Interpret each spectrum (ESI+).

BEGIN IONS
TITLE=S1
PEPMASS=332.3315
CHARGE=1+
91.0545 974 C7H7+
240.2688 298 C16H34N+
332.3315 999 C23H42N+ precursor
END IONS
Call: Ion formula C23H42N+; adduct and structure open. Likely class: Benzene and substituted derivatives. (p = 1.00). It comes off at 29.3 min.

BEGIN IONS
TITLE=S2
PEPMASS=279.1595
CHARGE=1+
57.0701 230 C4H9+
121.0286 75 C7H5O2+
149.0235 999 C8H5O3+
163.1120 69 C11H15O+
219.1747 438
END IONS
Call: Likely formula C16H22O4 ([M+H]+, ion C16H23O4+). (p = 1.00). It comes off at 30.1 min.
Structure candidates for C16H22O4 [M+H]+, most likely first: Dibutyl phthalate, CCCCOC(=O)c1ccccc1C(=O)OCCCC (0.30); Diisobutyl phthalate, CC(C)COC(=O)c1ccccc1C(=O)OCC(C)C (0.10); none of these (0.60)

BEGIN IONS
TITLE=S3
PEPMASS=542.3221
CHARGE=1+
86.0967 267 C5H12N+
104.1072 700 C5H14NO+
124.9999 143 C2H6O4P+
184.0734 999 C5H15NO4P+
526.3290 78
END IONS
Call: LPC 20:5, C28H48NO7P, [M+H]+; lysophosphatidylcholine by its class-specific fragments. Double-bond position and branching are not determined. It comes off at 30.6 min.

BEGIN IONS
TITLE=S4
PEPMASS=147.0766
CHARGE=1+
56.0497 111 C3H6N+
84.0446 999 C4H6NO+
84.0810 127
130.0501 210 C5H8NO3+
END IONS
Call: Neutral formula C5H10N2O3 ([M+H]+); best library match Glutamine, SMILES N=C(O)CCC(N)C(=O)O. Compound class: Organic acids and derivatives > Carboxylic acids and derivatives. It comes off at 1.5 min.

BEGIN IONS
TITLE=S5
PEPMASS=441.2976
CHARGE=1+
68.0537 9
74.0861 10
131.9635 10
171.0054 13
232.0224 10
315.1564 57 C17H24NaO4+
373.8875 10
441.2975 999 C26H42NaO4+ precursor
END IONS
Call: Likely formula C26H42O4 ([M+Na]+, ion C26H42NaO4+). Likely class: Benzene and substituted derivatives. (p = 0.95). It comes off at 32.9 min.
Structure candidates for C26H42O4 [M+Na]+, most likely first: Diisononyl phthalate, CC(C)CCCCCCOC(=O)c1ccccc1C(=O)OCCCCCCC(C)C (0.48); Bis(3,5,5-trimethylhexyl) phthalate, CC(CCOC(=O)c1ccccc1C(=O)OCCC(C)CC(C)(C)C)CC(C)(C)C (0.07); bis(2-methyloctyl) benzene-1,2-dicarboxylate, CCCCCCC(C)COC(=O)c1ccccc1C(=O)OCC(C)CCCCCC (0.03); none of these (0.42)

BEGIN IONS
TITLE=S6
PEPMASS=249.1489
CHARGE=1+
57.0701 565 C4H9+
119.0858 273 C9H11+
137.0600 234 C8H9O2+
147.1170 217 C11H15+
157.1014 157 C12H13+
159.0807 166 C11H11O+
160.0885 153 C11H12O+•
175.1120 693 C12H15O+
193.1226 999 C12H17O2+
249.1486 387 C15H21O3+ precursor
END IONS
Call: Ion formula C15H21O3+; adduct and structure open. (p = 0.99). It comes off at 29.9 min.

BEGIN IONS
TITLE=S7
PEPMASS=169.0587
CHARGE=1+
52.0647 38
107.1354 38
124.0372 158 C4H7NNaO2+
141.8961 37
151.0479 999 C5H8N2NaO2+
152.0319 324 C5H7NNaO3+
169.0589 56 C5H10N2NaO3+ precursor
END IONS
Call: C5H10N2O3, seen as [M+Na]+; assigned to Glutamine, NC(=O)CCC(N)C(=O)O. Likely class: Carboxylic acids and derivatives. (p = 0.94). It comes off at 1.5 min.
Structure candidates for C5H10N2O3 [M+Na]+, most likely first: Glutamine, NC(=O)CCC(N)C(=O)O (0.94); none of these (0.06)

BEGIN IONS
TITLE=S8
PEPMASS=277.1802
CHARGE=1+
57.0701 817 C4H9+
91.0545 67 C7H7+
119.0494 123 C8H7O+
147.0442 739 C9H7O2+
165.0548 527 C9H9O3+
179.1069 217 C11H15O2+
203.1071 140 C13H15O2+
221.1175 202 C13H17O3+
235.1696 999 C15H23O2+
277.1799 719 C17H25O3+ precursor
END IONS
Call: Ion formula C17H25O3+; adduct and structure open. Likely class: Cinnamic acids and derivatives. (p = 1.00). It comes off at 29.9 min.

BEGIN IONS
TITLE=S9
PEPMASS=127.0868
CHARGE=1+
56.0497 281 C3H6N+
57.0700 79
67.0544 64 C5H7+
81.0337 53
82.0653 50 C5H8N+
84.0810 999 C5H10N+
99.0441 37
109.0285 53
116.9663 55
127.0867 330 C6H11N2O+ precursor
END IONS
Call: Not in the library, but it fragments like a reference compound (C=CC(=O)NC(=O)C1CCCCN1) offset by -56.0262 = -C3H4O. Formula C6H10N2O, [M+H]+. The formula is firmer than the structure. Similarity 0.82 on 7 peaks. It comes off at 3.3 min.

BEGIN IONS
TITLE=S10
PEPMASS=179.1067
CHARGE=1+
57.0337 999 C3H5O+
78.9408 42
105.0701 130 C8H9+
119.9753 55
133.0655 52 C9H9O+
151.0754 261 C9H11O2+
163.9273 41
179.1069 382 C11H15O2+ precursor
END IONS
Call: Likely formula C11H14O2 ([M+H]+, ion C11H15O2+). (p = 0.96). It comes off at 28.8 min.
Structure candidates for C11H14O2 [M+H]+, most likely first: 1-(4-ethoxyphenyl)propan-1-one, CCOc1ccc(C(=O)CC)cc1 (0.19); 5-phenylvaleric acid, O=C(O)CCCCc1ccccc1 (0.05); none of these (0.76)

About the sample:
Source: Mus musculus
MS platform: Orbitrap ID-X
Preparation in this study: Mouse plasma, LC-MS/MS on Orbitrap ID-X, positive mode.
Treatment: Daboia russelii venom
Material: plasma
Method: positive mode, Orbitrap ID-X
Time: 24 h
Study: Snake Metabolomics bothrops Daboia
